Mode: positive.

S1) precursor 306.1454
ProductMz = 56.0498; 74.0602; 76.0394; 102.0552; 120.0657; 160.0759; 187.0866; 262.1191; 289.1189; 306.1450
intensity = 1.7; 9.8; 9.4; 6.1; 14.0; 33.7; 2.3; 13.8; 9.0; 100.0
annotation = C3H6N+; C3H8NO+; C2H6NO2+; C4H8NO2+; C4H10NO3+ loss of C11H10N2O; C10H10NO+ loss of C5H10N2O3; C11H11N2O+ loss of C4H9NO3; C13H16N3O3+ loss of C2H4O; C15H17N2O4+ loss of NH3; precursor
Annotation: Ion C15H20N3O4+, likely [M+H]+ of C15H19N3O4; structure open. (p = 0.71). Retention 6.1 min. CE 30.

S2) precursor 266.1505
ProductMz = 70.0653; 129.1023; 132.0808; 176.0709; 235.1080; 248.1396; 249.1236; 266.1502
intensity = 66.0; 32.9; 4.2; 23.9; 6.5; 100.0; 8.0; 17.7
annotation = C4H8N+ loss of C9H12N2O3; C6H13N2O+ loss of C7H7NO2; C9H10N+ loss of C4H10N2O3; C10H10NO2+ loss of C3H10N2O; C12H15N2O3+ loss of CH5N; C13H18N3O2+ loss of H2O; C13H17N2O3+ loss of NH3; precursor
Annotation: Ion formula C13H20N3O3+; adduct and structure open. (p = 0.99). Retention 6.2 min. CE 30.

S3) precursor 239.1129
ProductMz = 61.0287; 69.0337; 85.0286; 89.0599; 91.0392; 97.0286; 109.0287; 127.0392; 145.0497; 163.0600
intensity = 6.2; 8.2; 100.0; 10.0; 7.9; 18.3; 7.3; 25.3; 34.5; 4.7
annotation = C2H5O2+ loss of C7H14O5; C4H5O+ loss of C5H14O6; C4H5O2+ loss of C5H14O5; C4H9O2+ loss of C5H10O5; C3H7O3+ loss of C6H12O4; C5H5O2+ loss of C4H14O5; C6H5O2+ loss of C3H14O5; C6H7O3+ loss of C3H12O4; C6H9O4+ loss of C3H10O3; C6H11O5+ loss of C3H8O2
Annotation: Ion C9H19O7+, likely [M+H]+ of C9H18O7; structure open. Likely class: Organooxygen compounds. (p = 0.99). Retention 6.2 min. CE 30.

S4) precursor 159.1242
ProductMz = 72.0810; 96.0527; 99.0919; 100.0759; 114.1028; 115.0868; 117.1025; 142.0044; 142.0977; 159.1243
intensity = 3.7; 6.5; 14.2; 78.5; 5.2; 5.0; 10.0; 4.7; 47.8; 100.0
annotation = C4H10N+ loss of C2H5N3O; -; C5H11N2+ loss of CH4N2O; C5H10NO+ loss of CH5N3; C5H12N3+ loss of CH3NO; C5H11N2O+ loss of CH4N2; C5H13N2O+ loss of CH2N2; -; C6H12N3O+ loss of NH3; precursor
Annotation: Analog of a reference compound (CCCC(=O)NCCCCN=C(N)N); mass difference -42.0470, -C3H6. (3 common, 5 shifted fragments) That gives C6H14N4O ([M+H]+). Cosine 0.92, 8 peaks. Retention 6.3 min. CE 30.

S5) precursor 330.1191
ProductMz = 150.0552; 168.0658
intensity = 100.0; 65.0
annotation = C8H8NO2+ loss of C6H12O6; C8H10NO3+ loss of C6H10O5
Annotation: Ion C14H20NO8+, likely [M+H]+ of C14H19NO8; structure open. (p = 0.96). Retention 6.3 min. CE 30.

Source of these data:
Species: Arabidopsis thaliana
MS platform: Thermo Q Exactive HF hybrid Orbitrap
Run details: material: plant tissue; method: HILIC amide, positive mode
Title: Arabidopsis Nit1 knockout metabolomics
